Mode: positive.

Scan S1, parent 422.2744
strong (>30%): 97.101 [C7H13+] 107.086 [C8H11+] 118.086 125.096 [C8H13O+] 189.112 [C9H17O4+] 217.143 [C11H21O4+] 227.128 [C12H19O4+] 387.237 [C20H35O7+]
medium (5-30%): 55.055 [C4H7+] 67.055 [C5H7+] 69.070 [C5H9+] 79.055 [C6H7+] 81.070 [C6H9+] 83.086 [C6H11+] 91.890 93.070 [C7H9+] 95.086 [C7H11+] 109.101 [C8H13+] 143.107 [C8H15O2+] 153.091 [C9H13O2+] 171.102 [C9H15O3+] 173.096 [C12H13O+] 245.138 [C12H21O5+] 277.217 [C18H29O2+] 295.227 [C18H31O3+] 369.226 371.257 388.241
Identity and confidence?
Ion formula C20H40NO8+; adduct and structure open. Class: Fatty Acyls. Confidence 1.00. Retention 3.9 min.

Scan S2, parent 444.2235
strong (>30%): 105.034 [C7H5O+] 149.060 [C9H9O2+] 163.075 [C10H11O2+]
medium (5-30%): 59.050 [C3H7O+] 89.060 [C4H9O2+] 91.889 95.049 [C6H7O+] 99.044 [C5H7O2+] 101.024 [C4H5O3+] 101.060 [C5H9O2+] 109.065 [C7H9O+] 113.060 [C6H9O2+] 145.050 [C6H9O4+] 150.063 151.075 [C9H11O2+] 159.065 [C7H11O4+] 164.079 193.086 [C11H13O3+] 247.118 [C11H19O6+] 293.102 349.965
weak (<5%): 81.955 192.003 204.892 247.784 266.092 322.079 407.058
Best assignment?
Ion C21H34NO9+, likely [M+NH4]+ of C21H30O9; structure open. Class: Benzene and substituted derivatives. Confidence 0.94. Retention 4.3 min.

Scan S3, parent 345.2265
strong (>30%): 95.086 [C7H11+] 113.096 [C7H13O+]
medium (5-30%): 59.050 [C3H7O+] 93.070 [C7H9+] 107.086 [C8H11+] 109.101 [C8H13+] 114.100 137.096 [C9H13O+] 155.107 [C9H15O2+] 158.976 173.118 [C9H17O3+] 275.039
weak (<5%): 67.055 69.070 71.049 [C4H7O+] 81.070 [C6H9+] 97.101 99.044 99.081 119.086 125.096 [C8H13O+] 129.070 133.101 149.096 [C10H13O+] 209.117 275.201 291.196 [C18H27O3+] 293.211
Which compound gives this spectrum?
Ion formula C18H33O6+; adduct and structure open. Confidence 0.98. Retention 3.9 min.

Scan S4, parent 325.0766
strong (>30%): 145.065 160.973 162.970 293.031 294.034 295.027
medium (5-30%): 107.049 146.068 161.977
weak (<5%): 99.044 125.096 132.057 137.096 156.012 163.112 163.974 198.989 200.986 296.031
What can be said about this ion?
No confident match or formula. Retention 3.7 min.

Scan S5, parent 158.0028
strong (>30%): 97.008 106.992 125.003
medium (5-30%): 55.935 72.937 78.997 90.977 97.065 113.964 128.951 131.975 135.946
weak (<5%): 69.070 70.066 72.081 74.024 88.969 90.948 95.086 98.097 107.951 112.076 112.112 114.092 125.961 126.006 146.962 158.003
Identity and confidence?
Not annotated. Retention 3.7 min.

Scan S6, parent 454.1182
strong (>30%): 158.976 [C7H5Cl2+] 160.973 162.076 [C6H12NO4+] 275.039 [C16H13Cl2+]
medium (5-30%): 84.081 [C5H10N+] 91.054 [C7H7+] 97.028 [C5H5O2+] 129.070 [C10H9+] 144.066 [C6H10NO3+] 273.160 276.043 277.036
weak (<5%): 89.060 91.888 96.044 99.044 110.072 115.039 127.039 [C6H7O3+] 145.050 159.980 163.080 180.086 274.163 283.202 355.224 355.402 356.695
What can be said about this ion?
Ion C22H26Cl2NO5+, likely [M+H]+ of C22H25Cl2NO5; structure open. Confidence 0.96. Retention 3.6 min.
Structure candidates for C22H25Cl2NO5 [M+H]+, most likely first: OCC1OC(NC2CCC(c3ccc(Cl)c(Cl)c3)c3ccccc32)C(O)C(O)C1O, p=11% | O=C(CNC1CCC(c2ccc(Cl)c(Cl)c2)c2ccccc21)C(O)C(O)C(O)CO (in silico), p=4% | not listed, p=85%

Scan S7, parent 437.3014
strong (>30%): 204.175 [C14H22N+] 267.207 [C15H27N2O2+] 276.196 [C17H26NO2+] 339.228 [C18H31N2O4+] 437.301 [precursor]
medium (5-30%): 55.055 [C4H7+] 71.086 [C5H11+] 81.070 [C6H9+] 83.086 [C6H11+] 84.081 [C5H10N+] 97.101 [C7H13+] 99.081 [C6H11O+] 109.101 [C8H13+] 125.096 [C8H13O+] 130.087 [C6H12NO2+] 141.066 [C6H9N2O2+] 153.091 [C9H13O2+] 164.920 205.178 222.186 [C14H24NO+] 258.186 [C17H24NO+] 268.210 275.212 [C17H27N2O+] 277.199 321.217 [C18H29N2O3+] 340.231 374.268 [C23H36NO3+] 419.289 [C24H39N2O4+]
What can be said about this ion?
Best ion formula, uncertain: C24H41N2O5+. Confidence 0.64. Retention 4.2 min.

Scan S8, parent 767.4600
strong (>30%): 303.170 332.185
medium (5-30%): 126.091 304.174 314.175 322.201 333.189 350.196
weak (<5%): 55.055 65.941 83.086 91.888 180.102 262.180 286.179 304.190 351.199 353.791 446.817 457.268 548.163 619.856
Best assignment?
No confident match or formula. Retention 4.2 min.

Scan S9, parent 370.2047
strong (>30%): 116.071 [C5H10NO2+] 132.012 [C4H6NO2S+] 310.184 [C17H28NO2S+] 324.199 [C18H30NO2S+] 370.205 [precursor]
medium (5-30%): 55.055 [C4H7+] 67.055 [C5H7+] 69.070 [C5H9+] 79.054 [C6H7+] 81.070 [C6H9+] 86.006 [C3H4NS+] 88.039 [C3H6NO2+] 93.070 [C7H9+] 95.086 [C7H11+] 105.070 [C8H9+] 107.086 [C8H11+] 109.101 [C8H13+] 119.086 [C9H11+] 123.117 [C9H15+] 127.112 [C8H15O+] 133.101 [C10H13+] 135.117 [C10H15+] 146.027 [C5H8NO2S+] 160.043 [C6H10NO2S+] 189.164 [C14H21+] 264.178 [C16H26NS+] 311.187 325.202
Identity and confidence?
Ion C19H32NO4S+, likely [M+H]+ of C19H31NO4S; structure open. Confidence 0.87. Retention 4.2 min.

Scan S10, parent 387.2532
strong (>30%): 369.242 [C24H33O3+] 371.258 387.253 [precursor]
medium (5-30%): 55.055 [C4H7+] 81.070 [C6H9+] 83.049 [C5H7O+] 95.086 [C7H11+] 107.086 [C8H11+] 119.086 [C9H11+] 121.101 [C9H13+] 131.086 [C10H11+] 133.102 [C10H13+] 135.117 [C10H15+] 145.102 [C11H13+] 147.081 [C10H11O+] 157.101 [C12H13+] 159.117 [C12H15+] 161.133 [C12H17+] 163.111 [C11H15O+] 175.112 [C12H15O+] 177.128 [C12H17O+] 181.123 [C11H17O2+] 191.107 [C12H15O2+] 240.783 351.233 [C24H31O2+] 353.249 370.247 372.189
Best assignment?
Ion formula C24H35O4+; adduct and structure open. Class: Steroids and steroid derivatives. Confidence 0.97. Retention 4.2 min.

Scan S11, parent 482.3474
strong (>30%): 329.211 411.289 [C27H39O3+] 429.300 [C27H41O4+]
medium (5-30%): 95.086 [C7H11+] 101.060 [C5H9O2+] 113.096 [C7H13O+] 121.101 [C9H13+] 143.086 [C11H11+] 145.101 [C11H13+] 159.117 [C12H15+] 169.101 [C13H13+] 171.117 [C13H15+] 183.117 [C14H15+] 197.133 [C15H17+] 225.164 [C17H21+] 251.180 [C19H23+] 265.195 [C20H25+] 283.206 303.196 330.215 347.274 [C26H35+] 365.284 [C26H37O+] 366.288 383.294 [C26H39O2+] 412.292 430.303 447.310 [C27H43O5+] 448.314
Best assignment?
Ion C27H48NO6+, likely [M+NH4]+ of C27H44O6; structure open. Confidence 0.94. Retention 4.2 min.
Structure candidates for C27H44O6 [M+NH4]+, most likely first: Ecdysone, CC(C(O)CCC(C)(C)O)C1CCC2(O)C3=CC(=O)C4CC(O)C(O)CC4(C)C3CCC12C, p=15% | Ponasterone A, CC(C)CCC(O)C(C)(O)C1CCC2(O)C3=CC(=O)C4CC(O)C(O)CC4(C)C3CCC12C, p=8% | CC(=CCCC(C)C1CCC2C3C(O)CC4CC(O)CC(O)C4(C)C3CC(O)C12C)C(=O)O, p=3% | not listed, p=74%

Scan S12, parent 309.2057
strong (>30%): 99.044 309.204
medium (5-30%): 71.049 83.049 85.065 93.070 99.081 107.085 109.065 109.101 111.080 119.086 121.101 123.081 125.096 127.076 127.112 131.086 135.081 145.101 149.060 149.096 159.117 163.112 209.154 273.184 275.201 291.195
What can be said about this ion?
No annotation. Retention 3.7 min.

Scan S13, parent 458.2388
strong (>30%): 149.060 [C9H9O2+] 163.075 [C10H11O2+]
medium (5-30%): 59.050 [C3H7O+] 89.060 [C4H9O2+] 105.034 [C7H5O+] 117.091 [C6H13O2+] 150.063 159.065 [C7H11O4+] 173.081 [C8H13O4+] 193.086 [C11H13O3+]
weak (<5%): 51.939 63.941 82.091 87.044 91.890 115.039 [C5H7O3+] 133.102 151.060 261.134 274.305 416.190 449.147 450.525 455.519
What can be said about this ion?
Ion C22H36NO9+, likely [M+NH4]+ of C22H32O9; structure open. Confidence 0.94. Retention 4.4 min.

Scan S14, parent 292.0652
strong (>30%): 158.976 [C7H5Cl2+] 160.973 275.039 [C16H13Cl2+]
medium (5-30%): 91.054 [C7H7+] 129.070 [C10H9+] 159.980 168.102 276.042 277.036
weak (<5%): 107.085 130.074
Identity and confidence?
Ion formula C16H16Cl2N+; adduct and structure open. Class: Tetralins. Confidence 0.99. Retention 3.9 min.

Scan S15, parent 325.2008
strong (>30%): 99.044 [C5H7O2+] 149.060 [C9H9O2+]
medium (5-30%): 69.070 [C5H9+] 71.049 [C4H7O+] 71.086 [C5H11+] 85.065 [C5H9O+] 91.889 93.070 [C7H9+] 95.049 [C6H7O+] 95.086 [C7H11+] 97.065 [C6H9O+] 101.060 [C5H9O2+] 105.034 [C7H5O+] 107.085 [C8H11+] 109.065 [C7H9O+] 109.101 [C8H13+] 121.101 [C9H13+] 123.081 [C8H11O+] 125.096 [C8H13O+] 135.021 137.096 [C9H13O+] 147.117 [C11H15+] 150.063 165.091 [C10H13O2+] 179.106 [C11H15O2+] 289.180 [C18H25O3+] 291.196 325.199 [precursor]
Identity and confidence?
Best ion formula, uncertain: C18H29O5+. Confidence 0.81. Retention 4.0 min.

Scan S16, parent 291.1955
strong (>30%): 93.070 [C7H9+] 291.195 [precursor]
medium (5-30%): 67.055 [C5H7+] 79.054 [C6H7+] 81.070 [C6H9+] 83.086 [C6H11+] 85.065 [C5H9O+] 90.977 91.889 95.086 [C7H11+] 99.080 [C6H11O+] 105.070 [C8H9+] 107.086 [C8H11+] 109.065 [C7H9O+] 121.101 [C9H13+] 131.086 [C10H11+] 135.117 [C10H15+] 137.097 [C9H13O+] 145.101 [C11H13+] 147.117 [C11H15+] 149.096 [C10H13O+] 159.117 [C12H15+] 163.112 [C11H15O+] 168.102 245.190 [C17H25O+] 255.175 [C18H23O+] 273.185 [C18H25O2+] 275.200
What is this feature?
Ion formula C18H27O3+; adduct and structure open. Confidence 1.00. Retention 4.4 min.

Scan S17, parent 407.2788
strong (>30%): 325.252 [C23H33O+] 353.247 [C24H33O2+] 371.258 [C24H35O3+]
medium (5-30%): 80.948 81.070 [C6H9+] 85.065 [C5H9O+] 95.086 [C7H11+] 97.065 [C6H9O+] 107.086 [C8H11+] 119.086 [C9H11+] 121.101 [C9H13+] 125.096 [C8H13O+] 131.086 [C10H11+] 133.101 [C10H13+] 135.117 [C10H15+] 145.101 [C11H13+] 147.117 [C11H15+] 159.116 [C12H15+] 165.128 [C11H17O+] 213.164 [C16H21+] 307.242 [C23H31+] 326.255 335.237 [C24H31O+] 336.240 343.262 [C23H35O2+] 354.251 372.262 389.268 [C24H37O4+]
What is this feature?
Ion C24H39O5+, likely [M+H]+ of C24H38O5; structure open. Confidence 0.96. Retention 4.0 min.
Structure candidates for C24H38O5 [M+H]+, most likely first: 3-alpha-7-beta-12-keto, CC(CCC(=O)O)C1CCC2C3C(O)CC4CC(O)CCC4(C)C3CC(=O)C12C, p=13% | CC(CCC(=O)O)C1CCC2C3CCC4CC(O)CCC4(C)C3C(O)C(=O)C12C, p=11% | 3alpha,9alpha-Dihydroxy-11-oxo-5beta-cholan-24-oic Acid, CC(CCC(=O)O)C1CCC2C3CCC4CC(O)CCC4(C)C3(O)C(=O)CC12C, p=5% | CC(CCC(=O)O)C1CC(=O)C2C3CCC4CC(O)CCC4(C)C3CC(O)C12C, p=3% | not listed, p=68%

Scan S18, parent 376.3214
strong (>30%): 95.086 [C7H11+] 149.060 [C9H9O2+] 359.294 [C24H39O2+] 376.321 [precursor]
medium (5-30%): 55.055 [C4H7+] 81.070 [C6H9+] 85.065 [C5H9O+] 93.070 [C7H9+] 97.101 [C7H13+] 105.034 [C7H5O+] 107.085 [C8H11+] 109.101 [C8H13+] 121.101 [C9H13+] 125.096 [C8H13O+] 133.101 [C10H13+] 135.117 [C10H15+] 137.096 [C9H13O+] 149.133 [C11H17+] 155.107 [C9H15O2+] 163.112 [C11H15O+] 163.148 [C12H19+] 173.118 183.101 193.050 193.086 197.117 217.195 [C16H25+] 360.298
Best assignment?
Best ion formula, uncertain: C24H42NO2+. Confidence 0.75. Retention 4.2 min.

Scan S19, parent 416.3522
strong (>30%): 416.352 [precursor]
medium (5-30%): 67.055 [C5H7+] 69.034 [C4H5O+] 71.086 [C5H11+] 81.070 [C6H9+] 83.086 [C6H11+] 89.060 95.086 [C7H11+] 97.101 [C7H13+] 98.105 107.086 [C8H11+] 125.096 [C8H13O+] 134.877 159.116 [C12H15+] 161.133 [C12H17+] 167.107 [C10H15O2+] 171.102 185.133 [C14H17+] 189.112 190.115 227.128 255.211 [C19H27+] 273.221 [C19H29O+] 296.061
weak (<5%): 55.055 [C4H7+] 79.054 [C6H7+] 85.065 [C5H9O+] 101.060 [C5H9O2+]
Annotation?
Ion formula C27H46NO2+; adduct and structure open. Confidence 1.00. Retention 4.0 min.

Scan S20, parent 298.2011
strong (>30%): 109.065 [C7H9O+] 298.201 [precursor]
medium (5-30%): 71.049 [C4H7O+] 81.070 [C6H9+] 89.060 93.070 [C7H9+] 95.049 [C6H7O+] 95.086 [C7H11+] 99.044 [C5H7O2+] 109.101 [C8H13+] 111.081 [C7H11O+] 125.096 [C8H13O+] 126.091 [C7H12NO+] 127.076 [C7H11O2+] 133.065 [C9H9O+] 137.096 [C9H13O+] 140.107 [C8H14NO+] 147.117 [C11H15+] 149.060 [C9H9O2+] 154.123 [C9H16NO+] 172.133 [C9H18NO2+] 181.086 [C10H13O3+] 198.149 [C11H20NO2+] 222.149 [C13H20NO2+] 240.160 [C13H22NO3+] 252.160 [C14H22NO3+] 263.164 [C16H23O3+] 280.191 [C16H26NO3+]
What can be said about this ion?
Ion formula C16H28NO4+; adduct and structure open. Confidence 0.99. Retention 3.6 min.

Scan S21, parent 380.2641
strong (>30%): 113.096 [C7H13O+] 173.117 [C9H17O3+]
medium (5-30%): 95.086 [C7H11+] 114.100 137.096 [C9H13O+] 155.107 [C9H15O2+] 261.110
weak (<5%): 67.055 99.044 109.101 [C8H13+] 123.042 174.121 361.285
Which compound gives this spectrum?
Ion C18H38NO7+, likely [M+NH4]+ of C18H34O7; structure open. Confidence 0.99. Retention 3.9 min.
Structure candidates for C18H34O7 [M+NH4]+, most likely first: CCC(C)C(O)CC(O)CC(=O)OC(CC(O)CC(=O)O)C(C)CC, p=39% | not listed, p=61%

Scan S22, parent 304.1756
strong (>30%): 113.060 [C6H9O2+]
medium (5-30%): 90.977 114.063 158.976 180.102 275.039
weak (<5%): 69.034 139.112
Which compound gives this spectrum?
Ion C14H26NO6+, likely [M+NH4]+ of C14H22O6; structure open. Class: Carboxylic acids and derivatives. Confidence 0.95. Retention 4.3 min.
Structure candidates for C14H22O6 [M+NH4]+, most likely first: C=C(C)C(=O)OCCOCCOCCOC(=O)C(=C)C, p=51% | C=C(C)C(=O)OC(C)OC(C)OC(C)OC(=O)C(=C)C, p=3% | not listed, p=46%

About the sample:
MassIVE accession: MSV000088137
